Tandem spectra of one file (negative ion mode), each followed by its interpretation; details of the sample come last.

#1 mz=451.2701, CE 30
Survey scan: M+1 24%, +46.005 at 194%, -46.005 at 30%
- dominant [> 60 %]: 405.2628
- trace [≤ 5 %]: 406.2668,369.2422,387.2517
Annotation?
Ion formula C25H39O7-; adduct and structure open. Retention time: 4.6 min.
Peak assignments: 405.2628 = C24H37O5- (CH2O2 lost)

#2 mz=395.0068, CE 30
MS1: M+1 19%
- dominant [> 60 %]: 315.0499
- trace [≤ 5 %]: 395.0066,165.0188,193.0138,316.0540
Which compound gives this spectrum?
Likely formula C16H12O10S ([M-H]-, ion C16H11O10S-). Retention time: 4.6 min.
Peak assignments: 315.0499 = C16H11O7- (SO3 lost); 395.0066 = C16H11O10S- (precursor)
Ranked candidates for C16H12O10S [M-H]-: COc1cc(O)c2c(=O)c(O)c(-c3ccc(O)c(OS(=O)(=O)O)c3)oc2c1 (in silico) (0.15); Rhamnetin 3-O-sulfate, COc1cc(O)c2c(=O)c(OS(=O)(=O)O)c(-c3ccc(O)c(O)c3)oc2c1 (0.07); none of these (0.78)

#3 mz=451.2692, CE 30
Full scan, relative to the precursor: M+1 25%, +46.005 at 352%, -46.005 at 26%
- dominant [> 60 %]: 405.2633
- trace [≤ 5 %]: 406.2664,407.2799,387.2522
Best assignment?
Ion formula C25H39O7-; adduct and structure open. Likely class: Steroids and steroid derivatives. Retention time: 4.6 min.
Peak assignments: 405.2633 = C24H37O5- (CH2O2 lost)

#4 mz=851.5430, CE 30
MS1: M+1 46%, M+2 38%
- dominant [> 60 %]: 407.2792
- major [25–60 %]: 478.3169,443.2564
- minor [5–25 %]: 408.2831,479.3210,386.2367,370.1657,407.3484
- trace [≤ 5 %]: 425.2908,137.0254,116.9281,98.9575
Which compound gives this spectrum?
Ion formula C48H80ClO10-; adduct and structure open. Another ion of the same compound would help confirm this. Retention time: 4.6 min.
Peak assignments: 407.2792 = C24H39O5-; 425.2908 = C24H41O6-; 443.2564 = C24H40ClO5-

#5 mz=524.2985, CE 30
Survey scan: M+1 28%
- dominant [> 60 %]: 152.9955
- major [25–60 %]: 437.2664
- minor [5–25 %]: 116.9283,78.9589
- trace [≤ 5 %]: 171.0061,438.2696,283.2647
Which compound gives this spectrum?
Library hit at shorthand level: LPS 18:0 | C24H48NO9P | [M-H]-. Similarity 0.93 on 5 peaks. Retention time: 4.6 min.
Peak assignments: 78.9589 = O3P-; 152.9955 = C3H6O5P-; 171.0061 = C3H8O6P-; 437.2664 = C21H42O7P- (C3H5NO2 lost)

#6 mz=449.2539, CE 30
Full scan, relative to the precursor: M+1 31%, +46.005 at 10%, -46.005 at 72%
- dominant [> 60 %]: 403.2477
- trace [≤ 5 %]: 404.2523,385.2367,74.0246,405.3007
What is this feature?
Ion formula C25H37O7-; adduct and structure open. Retention time: 4.6 min.
Peak assignments: 403.2477 = C24H35O5- (CH2O2 lost)

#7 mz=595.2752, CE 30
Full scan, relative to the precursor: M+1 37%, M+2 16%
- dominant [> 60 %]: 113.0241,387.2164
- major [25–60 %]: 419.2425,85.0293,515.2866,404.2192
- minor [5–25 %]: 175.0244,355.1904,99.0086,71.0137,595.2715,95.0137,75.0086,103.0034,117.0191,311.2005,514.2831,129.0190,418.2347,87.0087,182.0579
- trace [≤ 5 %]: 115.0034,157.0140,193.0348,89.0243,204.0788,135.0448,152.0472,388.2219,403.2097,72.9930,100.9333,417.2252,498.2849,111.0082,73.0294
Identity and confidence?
Likely formula C30H44O12 ([M-H]-, ion C30H43O12-). Retention time: 4.7 min.
Peak assignments: 71.0137 = C3H3O2-; 75.0086 = C2H3O3-; 85.0293 = C4H5O2-; 87.0087 = C3H3O3-; 95.0137 = C5H3O2-; 99.0086 = C4H3O3-; 103.0034 = C3H3O4-; 113.0241 = C5H5O3-; 115.0034 = C4H3O4-; 117.0191 = C4H5O4-; 129.0190 = C5H5O4-; 157.0140 = C6H5O5-; 175.0244 = C6H7O6-; 193.0348 = C6H9O7-; 311.2005 = C21H27O2-; 355.1904 = C22H27O4-; 387.2164 = C23H31O5-; 404.2192 = C23H32O6-•; 419.2425 = C24H35O6-; 595.2715 = C30H43O12- (precursor)

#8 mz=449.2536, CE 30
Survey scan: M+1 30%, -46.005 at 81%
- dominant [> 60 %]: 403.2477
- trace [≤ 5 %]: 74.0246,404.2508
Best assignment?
Ion formula C25H37O7-; adduct and structure open. Retention time: 4.7 min.
Peak assignments: 403.2477 = C24H35O5- (CH2O2 lost)

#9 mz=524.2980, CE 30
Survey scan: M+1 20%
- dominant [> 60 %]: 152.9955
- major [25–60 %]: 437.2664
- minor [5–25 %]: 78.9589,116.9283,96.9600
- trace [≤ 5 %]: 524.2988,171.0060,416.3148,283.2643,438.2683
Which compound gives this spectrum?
[M-H]- of LPS 18:0, C24H48NO9P; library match, given at the level the spectrum supports. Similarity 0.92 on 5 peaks. Retention time: 4.7 min.
Peak assignments: 78.9589 = O3P-; 152.9955 = C3H6O5P-; 171.0060 = C3H8O6P-; 283.2643 = C18H35O2-; 437.2664 = C21H42O7P- (C3H5NO2 lost); 524.2988 = C24H47NO9P- (precursor)

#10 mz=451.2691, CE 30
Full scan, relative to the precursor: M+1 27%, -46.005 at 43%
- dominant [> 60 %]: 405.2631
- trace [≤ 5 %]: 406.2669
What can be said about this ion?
Ion formula C25H39O7-; adduct and structure open. Retention time: 4.7 min.
Peak assignments: 405.2631 = C24H37O5- (CH2O2 lost)

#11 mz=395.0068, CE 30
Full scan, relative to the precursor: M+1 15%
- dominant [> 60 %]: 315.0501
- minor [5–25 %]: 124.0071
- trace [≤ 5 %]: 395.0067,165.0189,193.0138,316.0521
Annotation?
Likely formula C16H12O10S ([M-H]-, ion C16H11O10S-). Likely class: Flavonoids. Retention time: 4.7 min.
Peak assignments: 315.0501 = C16H11O7- (SO3 lost); 395.0067 = C16H11O10S- (precursor)
Ranked candidates for C16H12O10S [M-H]-: COc1cc(O)c2c(=O)c(O)c(-c3ccc(O)c(OS(=O)(=O)O)c3)oc2c1 (in silico) (0.15); Rhamnetin 3-O-sulfate, COc1cc(O)c2c(=O)c(OS(=O)(=O)O)c(-c3ccc(O)c(O)c3)oc2c1 (0.07); none of these (0.78)

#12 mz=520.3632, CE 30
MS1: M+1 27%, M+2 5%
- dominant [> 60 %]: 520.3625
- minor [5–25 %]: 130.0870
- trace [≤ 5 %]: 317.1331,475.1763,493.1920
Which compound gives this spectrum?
Likely formula C30H51NO6 ([M-H]-, ion C30H50NO6-). Retention time: 4.8 min.
Peak assignments: 130.0870 = C6H12NO2-; 520.3625 = C30H50NO6- (precursor)
Ranked candidates for C30H51NO6 [M-H]-: Leucocholic acid, CC(C)CC(NC(=O)CCC(C)C1CCC2C3C(O)CC4CC(O)CCC4(C)C3CC(O)C12C)C(=O)O (0.18); CC(C)CC(NC(=O)CCC(C)C1CCC2C3C(O)C(O)C4CC(O)CCC4(C)C3CCC12C)C(=O)O (in silico) (0.04); CC(CCC(=O)NCCCCCC(=O)O)C1CCC2C3C(O)CC4CC(O)CCC4(C)C3CC(O)C12C (0.03); Ile-CA, CCC(C)C(NC(=O)CCC(C)C1CCC2C3C(O)CC4CC(O)CCC4(C)C3CC(O)C12C)C(=O)O (0.03); none of these (0.72)

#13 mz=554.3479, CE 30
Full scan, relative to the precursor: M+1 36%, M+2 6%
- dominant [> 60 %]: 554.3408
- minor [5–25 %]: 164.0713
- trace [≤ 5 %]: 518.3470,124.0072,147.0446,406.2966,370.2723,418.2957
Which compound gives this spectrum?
Tentative: Phe-gMCA (C33H49NO6, [M-H]-), CC(CCC(=O)NC(Cc1ccccc1)C(=O)O)C1CCC2C3C(O)C(O)C4CC(O)CCC4(C)C3CCC12C, or a close isomer. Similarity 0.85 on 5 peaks. Retention time: 4.8 min.
Peak assignments: 147.0446 = C9H7O2-; 164.0713 = C9H10NO2-; 406.2966 = C24H40NO4-; 418.2957 = C25H40NO4-

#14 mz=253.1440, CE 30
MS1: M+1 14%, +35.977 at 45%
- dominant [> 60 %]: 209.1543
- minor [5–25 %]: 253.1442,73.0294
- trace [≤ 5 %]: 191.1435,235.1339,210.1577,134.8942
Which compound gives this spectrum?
Likely formula C14H22O4 ([M-H]-, ion C14H21O4-). Retention time: 4.8 min.
Peak assignments: 73.0294 = C3H5O2-; 191.1435 = C13H19O- (CH2O3 lost); 209.1543 = C13H21O2- (CO2 lost); 253.1442 = C14H21O4- (precursor)
Ranked candidates for C14H22O4 [M-H]-: 6-methyl-2-(4-methylpent-3-enyl)hept-2-enedioic acid, CC(C)=CCCC(=CCCC(C)C(=O)O)C(=O)O (0.09); CC(=CCCC(C)C(=O)O)CCC=C(C)C(=O)O (in silico) (0.09); 2,4,7,9-tetramethyldeca-2,8-dienedioic acid, CC(=CC(C)CCC(C)C=C(C)C(=O)O)C(=O)O (0.04); none of these (0.78)

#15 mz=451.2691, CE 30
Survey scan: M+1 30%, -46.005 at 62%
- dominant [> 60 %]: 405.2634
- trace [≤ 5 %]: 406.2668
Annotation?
Ion formula C25H39O7-; adduct and structure open. Likely class: Steroids and steroid derivatives. Retention time: 4.8 min.
Peak assignments: 405.2634 = C24H37O5- (CH2O2 lost)

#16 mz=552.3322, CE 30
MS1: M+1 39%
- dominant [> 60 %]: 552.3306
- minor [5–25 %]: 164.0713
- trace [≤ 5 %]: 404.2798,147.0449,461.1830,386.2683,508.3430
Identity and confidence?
Ion formula C33H46NO6-; adduct and structure open. Likely class: Steroids and steroid derivatives. Retention time: 4.8 min.
Peak assignments: 147.0449 = C9H7O2-; 164.0713 = C9H10NO2-; 386.2683 = C24H36NO3-; 404.2798 = C24H38NO4-; 508.3430 = C32H46NO4- (CO2 lost); 552.3306 = C33H46NO6- (precursor)

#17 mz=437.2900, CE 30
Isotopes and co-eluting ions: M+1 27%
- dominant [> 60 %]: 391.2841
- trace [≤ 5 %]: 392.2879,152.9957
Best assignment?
Ion formula C25H41O6-; adduct and structure open. Retention time: 4.8 min.
Peak assignments: 391.2841 = C24H39O4- (CH2O2 lost)

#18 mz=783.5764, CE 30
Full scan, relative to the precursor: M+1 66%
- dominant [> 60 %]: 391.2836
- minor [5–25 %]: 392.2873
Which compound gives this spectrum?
Ion formula C48H79O8-; adduct and structure open. Retention time: 4.9 min.
Peak assignments: 391.2836 = C24H39O4-

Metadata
Source: Mus musculus
MS platform: Thermo Orbitrap Exploris 120
Dose: 0 mg/kg
Time: 8 weeks
Material: ileal contents
Extract: 80% methanol-water
Treatment: saline control (gavage)
Strain: C57BL/6J
Title: High fluoride exposure disrupts the intestinal microbiota and induces intestinal barrier damage
